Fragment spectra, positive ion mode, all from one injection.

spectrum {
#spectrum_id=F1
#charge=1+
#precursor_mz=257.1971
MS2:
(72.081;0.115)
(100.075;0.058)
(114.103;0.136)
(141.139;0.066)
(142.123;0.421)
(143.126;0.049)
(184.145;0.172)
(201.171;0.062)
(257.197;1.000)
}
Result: Likely formula C12H24N4O2 ([M+H]+, ion C12H25N4O2+). tR 2.6 min.
Fragment ions: 72.081 = C4H10N+; 100.075 = C5H10NO+; 114.103 = C5H12N3+; 141.139 = C8H17N2+; 142.123 = C8H16NO+; 184.145 = C9H18N3O+ (loss of C3H7NO); 201.171 = C9H21N4O+ (loss of C3H4O); 257.197 = precursor

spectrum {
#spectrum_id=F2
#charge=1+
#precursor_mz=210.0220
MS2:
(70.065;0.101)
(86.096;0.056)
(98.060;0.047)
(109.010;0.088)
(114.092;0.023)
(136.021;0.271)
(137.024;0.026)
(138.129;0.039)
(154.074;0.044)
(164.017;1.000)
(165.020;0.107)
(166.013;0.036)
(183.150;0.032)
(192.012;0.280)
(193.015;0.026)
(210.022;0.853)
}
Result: Likely formula C9H7NO3S ([M+H]+, ion C9H8NO3S+). tR 3.4 min.
Fragment ions: 109.010 = C6H5S+; 136.021 = C7H6NS+ (loss of C2H2O3); 164.017 = C8H6NOS+ (loss of CH2O2); 192.012 = C9H6NO2S+ (loss of H2O); 210.022 = precursor
Structure candidates for C9H7NO3S [M+H]+, most likely first: 17% 2-(2-oxo-1,3-benzothiazol-3-yl)acetic acid, O=C(O)Cn1c(=O)sc2ccccc21; 9% 2-(2-thiophen-2-yl-1,3-oxazol-4-yl)acetic acid, O=C(O)Cc1coc(-c2cccs2)n1; 74% something else

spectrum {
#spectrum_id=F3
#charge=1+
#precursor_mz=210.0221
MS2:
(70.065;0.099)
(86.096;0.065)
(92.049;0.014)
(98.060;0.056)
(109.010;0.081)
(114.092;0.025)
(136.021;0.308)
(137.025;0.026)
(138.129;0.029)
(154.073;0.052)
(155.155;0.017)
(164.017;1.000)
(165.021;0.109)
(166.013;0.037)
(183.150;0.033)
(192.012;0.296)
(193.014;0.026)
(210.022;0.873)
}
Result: Likely formula C9H7NO3S ([M+H]+, ion C9H8NO3S+). tR 3.4 min.
Fragment ions: 109.010 = C6H5S+; 136.021 = C7H6NS+ (loss of C2H2O3); 164.017 = C8H6NOS+ (loss of CH2O2); 192.012 = C9H6NO2S+ (loss of H2O); 210.022 = precursor
Structure candidates for C9H7NO3S [M+H]+, most likely first: 17% 2-(2-oxo-1,3-benzothiazol-3-yl)acetic acid, O=C(O)Cn1c(=O)sc2ccccc21; 9% 2-(2-thiophen-2-yl-1,3-oxazol-4-yl)acetic acid, O=C(O)Cc1coc(-c2cccs2)n1; 74% something else

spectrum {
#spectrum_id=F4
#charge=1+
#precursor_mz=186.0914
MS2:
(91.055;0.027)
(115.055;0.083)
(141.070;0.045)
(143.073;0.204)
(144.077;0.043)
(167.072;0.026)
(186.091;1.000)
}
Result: Likely formula C12H11NO ([M+H]+, ion C12H12NO+). tR 3.9 min.
Fragment ions: 91.055 = C7H7+ (loss of C5H5NO); 115.055 = C9H7+ (loss of C3H5NO); 141.070 = C11H9+ (loss of CH3NO); 143.073 = C10H9N+•; 167.072 = C12H9N+•; 186.091 = precursor

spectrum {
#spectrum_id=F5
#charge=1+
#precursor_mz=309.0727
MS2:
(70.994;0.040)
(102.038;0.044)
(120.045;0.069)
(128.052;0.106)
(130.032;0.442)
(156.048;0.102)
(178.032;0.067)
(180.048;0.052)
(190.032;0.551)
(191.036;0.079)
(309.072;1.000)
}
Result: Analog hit: Pyochelin Methyl Ester | COC(=O)C1CSC(C2CSC(c3ccccc3O)=N2)N1C | [M+H]+ | delta -30.0106 | -CH2O. So [M+H]+ of C14H16N2O2S2. The scaffold is a hypothesis. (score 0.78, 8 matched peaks). tR 4.0 min.
Fragment ions: 70.994 = C3H3S+; 102.038 = C4H8NS+; 120.045 = C7H6NO+; 128.052 = C6H10NS+; 130.032 = C5H8NOS+; 156.048 = C7H10NOS+; 180.048 = C9H10NOS+; 190.032 = C10H8NOS+; 309.072 = precursor

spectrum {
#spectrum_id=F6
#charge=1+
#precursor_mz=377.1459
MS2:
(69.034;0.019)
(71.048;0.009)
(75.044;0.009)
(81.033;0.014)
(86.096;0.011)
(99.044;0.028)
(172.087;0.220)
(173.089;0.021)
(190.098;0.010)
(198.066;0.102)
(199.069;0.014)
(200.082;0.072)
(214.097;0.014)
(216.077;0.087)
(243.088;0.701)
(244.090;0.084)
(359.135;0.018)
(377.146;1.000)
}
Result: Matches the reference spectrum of Riboflavin. Formula C17H20N4O6, ion [M+H]+, structure Cc1cc2nc3c(=O)[nH]c(=O)nc-3n(CC(O)C(O)C(O)CO)c2cc1C. Compound class: Organoheterocyclic compounds / Pteridines and derivatives. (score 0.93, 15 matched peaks). tR 4.1 min.
Fragment ions: 69.034 = C4H5O+; 71.048 = C4H7O+; 75.044 = C3H7O2+; 81.033 = C5H5O+; 99.044 = C5H7O2+; 172.087 = C10H10N3+; 190.098 = C10H12N3O+; 198.066 = C11H8N3O+; 200.082 = C11H10N3O+; 214.097 = C12H12N3O+; 216.077 = C11H10N3O2+; 243.088 = C12H11N4O2+ (*n1c2nc(=O)[nH]c(=O)c-2nc2cc(C)c(C)cc21); 377.146 = precursor

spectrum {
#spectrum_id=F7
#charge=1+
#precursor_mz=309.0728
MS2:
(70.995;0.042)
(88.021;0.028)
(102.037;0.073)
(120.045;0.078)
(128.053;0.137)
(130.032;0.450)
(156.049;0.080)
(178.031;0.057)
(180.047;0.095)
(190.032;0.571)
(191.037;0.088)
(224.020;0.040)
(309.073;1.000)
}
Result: Likely formula C14H16N2O2S2 ([M+H]+, ion C14H17N2O2S2+). tR 4.1 min.
Fragment ions: 70.995 = C3H3S+; 88.021 = C3H6NS+; 102.037 = C4H8NS+; 120.045 = C7H6NO+; 128.053 = C6H10NS+; 130.032 = C5H8NOS+; 178.031 = C9H8NOS+; 190.032 = C10H8NOS+; 224.020 = C10H10NOS2+ (loss of C4H7NO); 309.073 = precursor
Structure candidates for C14H16N2O2S2 [M+H]+, most likely first: 17% CN1C(C=O)CSC1C1CSC(c2ccccc2O)=N1 (in silico); 83% something else

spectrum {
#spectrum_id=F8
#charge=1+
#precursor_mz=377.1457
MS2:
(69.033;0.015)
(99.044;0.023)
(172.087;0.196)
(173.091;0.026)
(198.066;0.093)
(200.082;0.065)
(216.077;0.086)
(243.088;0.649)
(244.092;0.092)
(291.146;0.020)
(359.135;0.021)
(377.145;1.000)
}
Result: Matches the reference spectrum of Riboflavin. Formula C17H20N4O6, ion [M+H]+, structure Cc1cc2nc3c(=O)[nH]c(=O)nc-3n(CC(O)C(O)C(O)CO)c2cc1C. Belongs to Organoheterocyclic compounds / Pteridines and derivatives. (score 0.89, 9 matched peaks). tR 4.1 min.
Fragment ions: 69.033 = C4H5O+; 99.044 = C5H7O2+; 172.087 = C10H10N3+; 198.066 = C11H8N3O+; 200.082 = C11H10N3O+; 216.077 = C11H10N3O2+; 243.088 = C12H11N4O2+ (*n1c2nc(=O)[nH]c(=O)c-2nc2cc(C)c(C)cc21); 377.145 = precursor

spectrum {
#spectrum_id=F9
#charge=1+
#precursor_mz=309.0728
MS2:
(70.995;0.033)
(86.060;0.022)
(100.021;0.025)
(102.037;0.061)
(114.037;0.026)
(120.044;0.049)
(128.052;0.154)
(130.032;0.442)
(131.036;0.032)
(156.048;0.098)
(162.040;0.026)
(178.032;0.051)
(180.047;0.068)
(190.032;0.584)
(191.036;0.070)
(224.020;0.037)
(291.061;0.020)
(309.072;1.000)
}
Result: Likely formula C14H16N2O2S2 ([M+H]+, ion C14H17N2O2S2+). tR 4.1 min.
Fragment ions: 70.995 = C3H3S+; 100.021 = C4H6NS+; 102.037 = C4H8NS+; 114.037 = C5H8NS+; 120.044 = C7H6NO+; 128.052 = C6H10NS+; 130.032 = C5H8NOS+; 156.048 = C7H10NOS+; 162.040 = C6H12NS2+; 178.032 = C9H8NOS+; 180.047 = C9H10NOS+; 190.032 = C10H8NOS+; 224.020 = C10H10NOS2+ (loss of C4H7NO); 309.072 = precursor
Structure candidates for C14H16N2O2S2 [M+H]+, most likely first: 17% CN1C(C=O)CSC1C1CSC(c2ccccc2O)=N1 (in silico); 83% something else

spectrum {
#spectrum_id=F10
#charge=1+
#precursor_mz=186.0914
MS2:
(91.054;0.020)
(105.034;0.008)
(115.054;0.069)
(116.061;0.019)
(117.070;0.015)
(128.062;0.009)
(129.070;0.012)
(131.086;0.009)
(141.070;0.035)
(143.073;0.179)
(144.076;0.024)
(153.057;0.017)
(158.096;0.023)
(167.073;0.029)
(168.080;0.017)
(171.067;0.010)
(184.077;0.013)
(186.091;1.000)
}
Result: Likely formula C12H11NO ([M+H]+, ion C12H12NO+). tR 4.1 min.
Fragment ions: 91.054 = C7H7+ (loss of C5H5NO); 105.034 = C7H5O+ (loss of C5H7N); 115.054 = C9H7+ (loss of C3H5NO); 117.070 = C9H9+ (loss of C3H3NO); 129.070 = C10H9+ (loss of C2H3NO); 131.086 = C10H11+ (loss of C2HNO); 141.070 = C11H9+ (loss of CH3NO); 143.073 = C10H9N+•; 158.096 = C11H12N+ (loss of CO); 167.073 = C12H9N+•; 168.080 = C12H10N+ (loss of H2O); 186.091 = precursor

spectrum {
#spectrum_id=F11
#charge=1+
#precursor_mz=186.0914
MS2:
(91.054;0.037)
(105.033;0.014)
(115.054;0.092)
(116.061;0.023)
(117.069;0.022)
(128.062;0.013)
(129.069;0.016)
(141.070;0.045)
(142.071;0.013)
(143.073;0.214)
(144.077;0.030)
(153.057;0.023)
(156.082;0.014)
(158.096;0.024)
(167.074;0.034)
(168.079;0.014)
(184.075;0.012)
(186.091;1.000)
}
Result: Likely formula C12H11NO ([M+H]+, ion C12H12NO+). tR 4.2 min.
Fragment ions: 91.054 = C7H7+ (loss of C5H5NO); 105.033 = C7H5O+ (loss of C5H7N); 115.054 = C9H7+ (loss of C3H5NO); 116.061 = C9H8+•; 117.069 = C9H9+ (loss of C3H3NO); 129.069 = C10H9+ (loss of C2H3NO); 141.070 = C11H9+ (loss of CH3NO); 143.073 = C10H9N+•; 153.057 = C11H7N+•; 156.082 = C11H10N+ (loss of CH2O); 158.096 = C11H12N+ (loss of CO); 167.074 = C12H9N+•; 186.091 = precursor

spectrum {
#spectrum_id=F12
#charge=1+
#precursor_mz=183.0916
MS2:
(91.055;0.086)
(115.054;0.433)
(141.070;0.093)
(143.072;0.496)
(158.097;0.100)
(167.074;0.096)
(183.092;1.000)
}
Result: Ion formula C12H11N2+; adduct and structure open. tR 4.2 min.
Fragment ions: 91.055 = C7H7+ (loss of C5H4N2); 115.054 = C9H7+ (loss of C3H4N2); 141.070 = C11H9+ (loss of CH2N2); 143.072 = C10H9N+•; 167.074 = C12H9N+•; 183.092 = precursor

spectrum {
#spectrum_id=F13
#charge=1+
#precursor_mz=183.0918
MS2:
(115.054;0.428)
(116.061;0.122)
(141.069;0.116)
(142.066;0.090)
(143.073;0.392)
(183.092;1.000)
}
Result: Likely formula C12H10N2 ([M+H]+, ion C12H11N2+). tR 4.2 min.
Fragment ions: 115.054 = C9H7+ (loss of C3H4N2); 116.061 = C9H8+•; 141.069 = C11H9+ (loss of CH2N2); 142.066 = C10H8N+ (loss of C2H3N); 143.073 = C10H9N+•; 183.092 = precursor
Structure candidates for C12H10N2 [M+H]+, most likely first: 27% Harman, Cc1nccc2c1[nH]c1ccccc12; 73% something else

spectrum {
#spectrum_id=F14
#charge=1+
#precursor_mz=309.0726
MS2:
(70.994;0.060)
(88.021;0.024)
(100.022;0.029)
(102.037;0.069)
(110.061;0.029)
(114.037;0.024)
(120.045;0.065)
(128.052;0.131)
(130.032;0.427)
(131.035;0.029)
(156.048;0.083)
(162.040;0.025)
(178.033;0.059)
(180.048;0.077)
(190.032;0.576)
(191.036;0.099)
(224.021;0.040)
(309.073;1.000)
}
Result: Likely formula C14H16N2O2S2 ([M+H]+, ion C14H17N2O2S2+). tR 4.3 min.
Fragment ions: 70.994 = C3H3S+; 88.021 = C3H6NS+; 100.022 = C4H6NS+; 102.037 = C4H8NS+; 110.061 = C6H8NO+; 114.037 = C5H8NS+; 120.045 = C7H6NO+; 128.052 = C6H10NS+; 130.032 = C5H8NOS+; 156.048 = C7H10NOS+; 162.040 = C6H12NS2+; 178.033 = C9H8NOS+; 180.048 = C9H10NOS+; 190.032 = C10H8NOS+; 224.021 = C10H10NOS2+ (loss of C4H7NO); 309.073 = precursor
Structure candidates for C14H16N2O2S2 [M+H]+, most likely first: 17% CN1C(C=O)CSC1C1CSC(c2ccccc2O)=N1 (in silico); 83% something else

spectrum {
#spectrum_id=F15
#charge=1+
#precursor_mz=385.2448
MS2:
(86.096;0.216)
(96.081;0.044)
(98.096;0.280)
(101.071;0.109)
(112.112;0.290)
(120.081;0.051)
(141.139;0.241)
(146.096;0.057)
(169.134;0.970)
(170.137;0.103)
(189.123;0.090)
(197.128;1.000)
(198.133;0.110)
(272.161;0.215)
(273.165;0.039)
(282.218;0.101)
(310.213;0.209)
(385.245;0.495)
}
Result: Likely formula C18H32N4O5 ([M+H]+, ion C18H33N4O5+). Class: Carboxylic acids and derivatives. tR 4.3 min.
Fragment ions: 86.096 = C5H12N+; 96.081 = C6H10N+; 98.096 = C6H12N+; 101.071 = C4H9N2O+; 112.112 = C7H14N+; 120.081 = C8H10N+; 141.139 = C8H17N2+; 146.096 = C10H12N+; 169.134 = C9H17N2O+; 189.123 = C8H17N2O3+; 197.128 = C10H17N2O2+; 272.161 = C12H22N3O4+; 282.218 = C15H28N3O2+; 310.213 = C16H28N3O3+ (loss of C2H5NO2); 385.245 = precursor

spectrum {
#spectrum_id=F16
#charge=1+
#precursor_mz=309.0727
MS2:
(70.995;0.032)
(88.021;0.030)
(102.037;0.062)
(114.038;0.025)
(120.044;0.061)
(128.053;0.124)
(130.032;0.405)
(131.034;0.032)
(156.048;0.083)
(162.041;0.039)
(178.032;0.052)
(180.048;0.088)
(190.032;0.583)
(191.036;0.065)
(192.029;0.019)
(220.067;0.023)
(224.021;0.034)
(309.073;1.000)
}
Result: Likely formula C14H16N2O2S2 ([M+H]+, ion C14H17N2O2S2+). tR 4.3 min.
Fragment ions: 70.995 = C3H3S+; 88.021 = C3H6NS+; 102.037 = C4H8NS+; 114.038 = C5H8NS+; 120.044 = C7H6NO+; 128.053 = C6H10NS+; 130.032 = C5H8NOS+; 156.048 = C7H10NOS+; 162.041 = C6H12NS2+; 178.032 = C9H8NOS+; 180.048 = C9H10NOS+; 190.032 = C10H8NOS+; 224.021 = C10H10NOS2+ (loss of C4H7NO); 309.073 = precursor
Structure candidates for C14H16N2O2S2 [M+H]+, most likely first: 17% CN1C(C=O)CSC1C1CSC(c2ccccc2O)=N1 (in silico); 83% something else

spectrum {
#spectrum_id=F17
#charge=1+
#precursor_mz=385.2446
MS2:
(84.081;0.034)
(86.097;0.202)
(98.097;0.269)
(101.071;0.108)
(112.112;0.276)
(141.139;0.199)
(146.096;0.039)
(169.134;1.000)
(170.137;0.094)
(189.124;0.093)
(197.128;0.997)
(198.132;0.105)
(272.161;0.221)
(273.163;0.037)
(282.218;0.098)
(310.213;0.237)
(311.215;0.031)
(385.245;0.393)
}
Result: Likely formula C18H32N4O5 ([M+H]+, ion C18H33N4O5+). Class: Carboxylic acids and derivatives. tR 4.3 min.
Fragment ions: 86.097 = C5H12N+; 98.097 = C6H12N+; 101.071 = C4H9N2O+; 112.112 = C7H14N+; 141.139 = C8H17N2+; 169.134 = C9H17N2O+; 189.124 = C8H17N2O3+; 197.128 = C10H17N2O2+; 272.161 = C12H22N3O4+; 282.218 = C15H28N3O2+; 310.213 = C16H28N3O3+ (loss of C2H5NO2); 385.245 = precursor

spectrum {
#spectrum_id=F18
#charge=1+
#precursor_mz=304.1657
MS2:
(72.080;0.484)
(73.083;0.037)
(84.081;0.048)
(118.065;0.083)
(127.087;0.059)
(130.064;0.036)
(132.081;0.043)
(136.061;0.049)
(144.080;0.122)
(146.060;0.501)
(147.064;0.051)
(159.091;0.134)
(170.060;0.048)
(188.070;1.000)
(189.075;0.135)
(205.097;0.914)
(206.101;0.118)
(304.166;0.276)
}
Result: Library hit: Val-trp; C16H21N3O3; [M+H]+; CC(C)C(N)C(=O)NC(Cc1c[nH]c2ccccc12)C(=O)O. Compound class: Carboxylic acids and derivatives. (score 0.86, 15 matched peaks). tR 4.5 min.
Fragment ions: 72.080 = C4H10N+ valine immonium; 84.081 = C5H10N+; 127.087 = C6H11N2O+; 132.081 = C9H10N+ (*Cc1c[nH]c2ccccc12); 144.080 = C10H10N+; 146.060 = C9H8NO+; 159.091 = C10H11N2+ tryptophan immonium; 170.060 = C11H8NO+; 188.070 = C11H10NO2+ (*C(Cc1c[nH]c2ccccc12)C(=O)O); 205.097 = C11H13N2O2+ (*NC(Cc1c[nH]c2ccccc12)C(=O)O); 304.166 = precursor

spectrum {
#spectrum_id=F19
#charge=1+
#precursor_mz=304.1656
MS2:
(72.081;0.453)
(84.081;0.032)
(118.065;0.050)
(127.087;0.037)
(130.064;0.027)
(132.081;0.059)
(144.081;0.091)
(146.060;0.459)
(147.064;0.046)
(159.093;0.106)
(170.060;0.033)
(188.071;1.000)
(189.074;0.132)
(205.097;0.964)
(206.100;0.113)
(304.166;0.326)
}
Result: C16H21N3O3, seen as [M+H]+. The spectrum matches Val-trp, CC(C)C(N)C(=O)NC(Cc1c[nH]c2ccccc12)C(=O)O (MSI level 2). Compound class: Carboxylic acids and derivatives. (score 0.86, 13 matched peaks). tR 4.5 min.
Fragment ions: 72.081 = C4H10N+ valine immonium; 84.081 = C5H10N+; 127.087 = C6H11N2O+; 130.064 = C9H8N+ indolylmethyl (quinolinium); 132.081 = C9H10N+ (*Cc1c[nH]c2ccccc12); 144.081 = C10H10N+; 146.060 = C9H8NO+; 170.060 = C11H8NO+; 188.071 = C11H10NO2+ (*C(Cc1c[nH]c2ccccc12)C(=O)O); 205.097 = C11H13N2O2+ (*NC(Cc1c[nH]c2ccccc12)C(=O)O); 304.166 = precursor

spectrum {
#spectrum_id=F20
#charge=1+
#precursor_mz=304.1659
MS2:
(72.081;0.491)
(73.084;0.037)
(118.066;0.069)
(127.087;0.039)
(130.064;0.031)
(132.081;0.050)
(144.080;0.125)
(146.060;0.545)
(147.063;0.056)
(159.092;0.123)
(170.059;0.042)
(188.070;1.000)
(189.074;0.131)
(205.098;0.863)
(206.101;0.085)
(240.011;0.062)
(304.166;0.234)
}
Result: C16H21N3O3, [M+H]+: Val-trp or an isomer (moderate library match). CC(C)C(N)C(=O)NC(Cc1c[nH]c2ccccc12)C(=O)O. Compound class: Organic acids and derivatives > Carboxylic acids and derivatives. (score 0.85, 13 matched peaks). tR 4.7 min.
Fragment ions: 72.081 = C4H10N+; 127.087 = C6H11N2O+; 132.081 = C9H10N+; 144.080 = C10H10N+; 146.060 = C9H8NO+; 159.092 = C10H11N2+; 170.059 = C11H8NO+; 188.070 = C11H10NO2+; 205.098 = C11H13N2O2+ (loss of C5H9NO); 304.166 = precursor

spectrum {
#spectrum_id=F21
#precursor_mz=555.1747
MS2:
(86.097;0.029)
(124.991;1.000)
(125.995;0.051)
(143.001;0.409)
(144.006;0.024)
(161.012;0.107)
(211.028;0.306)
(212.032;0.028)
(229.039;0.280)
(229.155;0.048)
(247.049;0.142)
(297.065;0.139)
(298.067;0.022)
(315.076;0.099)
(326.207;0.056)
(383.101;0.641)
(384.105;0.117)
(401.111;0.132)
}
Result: No confident match or formula. tR 5.1 min.

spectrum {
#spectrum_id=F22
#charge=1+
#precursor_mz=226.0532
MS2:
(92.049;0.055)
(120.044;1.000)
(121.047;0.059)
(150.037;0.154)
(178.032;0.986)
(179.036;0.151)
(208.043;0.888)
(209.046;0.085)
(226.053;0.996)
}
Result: Likely formula C10H11NO3S ([M+H]+, ion C10H12NO3S+). tR 5.1 min.
Fragment ions: 92.049 = C6H6N+; 120.044 = C7H6NO+; 150.037 = C8H8NS+ (loss of C2H4O3); 178.032 = C9H8NOS+ (loss of CH4O2); 208.043 = C10H10NO2S+ (loss of H2O); 226.053 = precursor
Structure candidates for C10H11NO3S [M+H]+, most likely first: 5% OCC1N=C(c2ccccc2O)SC1O (in silico); 4% Oc1ccccc1C1=NC(C(O)O)CS1 (in silico); 3% OCC1(O)CSC(c2ccccc2O)=N1 (in silico); 88% something else

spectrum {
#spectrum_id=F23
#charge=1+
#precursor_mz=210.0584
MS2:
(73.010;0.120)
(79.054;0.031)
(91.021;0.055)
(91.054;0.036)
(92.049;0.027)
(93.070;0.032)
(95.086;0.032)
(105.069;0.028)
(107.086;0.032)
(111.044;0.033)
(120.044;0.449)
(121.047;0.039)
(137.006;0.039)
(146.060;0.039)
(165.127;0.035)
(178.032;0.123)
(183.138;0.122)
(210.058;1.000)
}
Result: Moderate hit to Aerugine, OCC1CSC(c2ccccc2O)=N1; C10H11NO2S as [M+H]+. The formula is firmer than the structure. Belongs to Phenols. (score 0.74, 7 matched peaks). tR 5.5 min.
Fragment ions: 73.010 = C3H5S+; 91.021 = C3H7OS+; 120.044 = C7H6NO+ (loss of C3H6OS); 137.006 = C7H5OS+ (loss of C3H7NO); 146.060 = C9H8NO+ (loss of CH4OS); 178.032 = C9H8NOS+ (loss of CH4O); 210.058 = precursor

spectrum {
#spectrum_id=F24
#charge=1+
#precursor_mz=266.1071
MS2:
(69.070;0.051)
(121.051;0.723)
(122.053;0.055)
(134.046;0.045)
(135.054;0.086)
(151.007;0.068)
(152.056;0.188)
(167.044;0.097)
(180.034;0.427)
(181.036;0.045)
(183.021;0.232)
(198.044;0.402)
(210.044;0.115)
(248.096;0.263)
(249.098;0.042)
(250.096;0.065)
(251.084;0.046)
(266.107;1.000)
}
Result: Likely formula C11H15N5OS ([M+H]+, ion C11H16N5OS+). Class: Imidazopyrimidines. tR 5.6 min.
Fragment ions: 69.070 = C5H9+; 121.051 = C5H5N4+; 134.046 = C5H4N5+; 135.054 = C5H5N5+•; 151.007 = C5H3N4S+; 152.056 = C5H6N5O+; 180.034 = C6H6N5S+ (loss of C5H10O); 183.021 = C5H5N5OS+•; 198.044 = C6H8N5OS+ (loss of C5H8); 210.044 = C7H8N5OS+ (loss of C4H8); 248.096 = C11H14N5S+ (loss of H2O); 266.107 = precursor
Structure candidates for C11H15N5OS [M+H]+, most likely first: 21% CC(C)=CCNc1nc(S(C)=O)nc2nc[nH]c12 (in silico); 79% something else

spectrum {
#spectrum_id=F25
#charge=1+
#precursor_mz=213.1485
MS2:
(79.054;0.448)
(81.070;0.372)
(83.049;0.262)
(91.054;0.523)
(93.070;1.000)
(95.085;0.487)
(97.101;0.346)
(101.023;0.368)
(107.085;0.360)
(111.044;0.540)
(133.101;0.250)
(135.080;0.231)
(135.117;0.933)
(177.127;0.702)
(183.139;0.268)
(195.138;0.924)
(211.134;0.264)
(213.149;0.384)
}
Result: Ion formula C12H21O3+; adduct and structure open. tR 5.6 min.
Fragment ions: 79.054 = C6H7+; 81.070 = C6H9+; 83.049 = C5H7O+; 91.054 = C7H7+; 93.070 = C7H9+; 95.085 = C7H11+; 97.101 = C7H13+; 101.023 = C4H5O3+; 107.085 = C8H11+; 111.044 = C6H7O2+; 133.101 = C10H13+ (loss of C2H8O3); 135.080 = C9H11O+ (loss of C3H10O2); 135.117 = C10H15+ (loss of C2H6O3); 177.127 = C12H17O+ (loss of 2 H2O); 183.139 = C11H19O2+ (loss of CH2O); 195.138 = C12H19O2+ (loss of H2O); 213.149 = precursor

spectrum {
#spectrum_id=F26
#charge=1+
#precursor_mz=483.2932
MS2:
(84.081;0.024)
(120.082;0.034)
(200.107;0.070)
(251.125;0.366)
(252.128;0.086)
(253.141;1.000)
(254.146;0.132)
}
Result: Ion formula C24H44NaO8+; adduct and structure open. tR 5.7 min.
Fragment ions: 251.125 = C12H20NaO4+; 253.141 = C12H22NaO4+

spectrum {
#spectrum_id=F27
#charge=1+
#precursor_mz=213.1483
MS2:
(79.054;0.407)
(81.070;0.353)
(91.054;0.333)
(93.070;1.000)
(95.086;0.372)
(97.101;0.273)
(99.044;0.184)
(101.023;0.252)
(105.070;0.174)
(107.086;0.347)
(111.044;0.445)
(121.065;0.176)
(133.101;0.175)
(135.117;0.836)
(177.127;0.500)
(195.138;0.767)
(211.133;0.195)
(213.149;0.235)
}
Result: Ion formula C12H21O3+; adduct and structure open. tR 5.7 min.
Fragment ions: 79.054 = C6H7+; 81.070 = C6H9+; 91.054 = C7H7+; 93.070 = C7H9+; 95.086 = C7H11+; 97.101 = C7H13+; 99.044 = C5H7O2+; 101.023 = C4H5O3+; 105.070 = C8H9+; 107.086 = C8H11+; 111.044 = C6H7O2+; 133.101 = C10H13+ (loss of C2H8O3); 135.117 = C10H15+ (loss of C2H6O3); 177.127 = C12H17O+ (loss of 2 H2O); 195.138 = C12H19O2+ (loss of H2O); 213.149 = precursor

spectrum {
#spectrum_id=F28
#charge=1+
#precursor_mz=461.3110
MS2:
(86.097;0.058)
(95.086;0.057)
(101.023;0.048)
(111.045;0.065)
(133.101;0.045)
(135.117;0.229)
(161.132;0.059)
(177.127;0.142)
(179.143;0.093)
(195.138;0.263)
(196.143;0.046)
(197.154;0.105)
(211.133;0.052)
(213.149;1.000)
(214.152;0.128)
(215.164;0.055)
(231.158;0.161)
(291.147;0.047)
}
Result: Ion formula C24H45O8+; adduct and structure open. tR 5.7 min.
Fragment ions: 95.086 = C7H11+; 101.023 = C4H5O3+; 111.045 = C6H7O2+; 133.101 = C10H13+; 135.117 = C10H15+; 161.132 = C12H17+; 177.127 = C12H17O+; 179.143 = C12H19O+; 195.138 = C12H19O2+; 197.154 = C12H21O2+; 211.133 = C12H19O3+; 213.149 = C12H21O3+; 215.164 = C12H23O3+; 231.158 = C12H23O4+

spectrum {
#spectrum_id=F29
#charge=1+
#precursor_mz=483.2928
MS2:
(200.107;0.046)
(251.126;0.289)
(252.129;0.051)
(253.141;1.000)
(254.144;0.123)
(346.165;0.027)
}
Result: Ion formula C24H44NaO8+; adduct and structure open. tR 5.7 min.
Fragment ions: 251.126 = C12H20NaO4+; 253.141 = C12H22NaO4+

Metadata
Species: Burkholderia cenocepacia
Mass spectrometer: impact II
This injection: method: positive mode, impact II; medium: synthetic CF sputum medium (SCFM2); genotype: hmgA mutant (pyomelanin-producing); strain: K56-2
Title: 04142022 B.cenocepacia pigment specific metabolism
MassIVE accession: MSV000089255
